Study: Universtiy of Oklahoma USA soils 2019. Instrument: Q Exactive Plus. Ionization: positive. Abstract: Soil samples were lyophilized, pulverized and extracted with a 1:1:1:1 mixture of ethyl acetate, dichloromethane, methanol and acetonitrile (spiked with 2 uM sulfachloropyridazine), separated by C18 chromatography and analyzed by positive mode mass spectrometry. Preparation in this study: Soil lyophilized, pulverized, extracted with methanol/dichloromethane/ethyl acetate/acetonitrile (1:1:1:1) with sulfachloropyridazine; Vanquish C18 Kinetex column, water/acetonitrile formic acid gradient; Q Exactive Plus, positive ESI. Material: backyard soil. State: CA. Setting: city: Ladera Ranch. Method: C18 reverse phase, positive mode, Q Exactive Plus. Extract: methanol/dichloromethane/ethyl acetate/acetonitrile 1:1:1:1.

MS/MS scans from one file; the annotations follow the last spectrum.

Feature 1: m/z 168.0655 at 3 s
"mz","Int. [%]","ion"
"93.0576","100","C6H7N+•"
"92.0498","88","C6H6N+ (C2H4O3 lost)"
Feature 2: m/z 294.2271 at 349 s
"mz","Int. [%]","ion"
"59.0498","100","C3H7O+"
"57.0706","23","C4H9+"
"115.1117","18","C7H15O+"
"87.0446","7","C4H7O2+"
"173.1534","7","C10H21O2+"
"155.0911","5",""
"59.9987","5",""
"140.9640","5",""
"163.1109","4",""
Feature 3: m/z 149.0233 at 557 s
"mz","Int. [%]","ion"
"149.0232","100","precursor"
"121.0284","31","C7H5O2+ (CO lost)"
"65.0393","16","C5H5+ (C3O3 lost)"
"67.0296","11",""
"105.0335","10","C7H5O+ (CO2 lost)"
"122.0710","9",""
"108.0555","9",""
"107.0602","8",""
"93.0337","5","C6H5O+ (C2O2 lost)"
"81.0450","4",""

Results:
1 (168.0655): C8H10NO3+; most likely C8H9NO3 as [M+H]+. No structure assigned.
Ranked candidates for C8H9NO3 [M+H]+: anilino methyl carbonate, COC(=O)ONc1ccccc1, p=0.15 | 2-anilinooxyacetic acid, O=C(O)CONc1ccccc1, p=0.05 | none of these, p=0.80
2 (294.2271): C14H32NO5+; most likely C14H28O5 as [M+NH4]+. No structure assigned.
3 (149.0233): Composition C8H5O3+; not identified further.
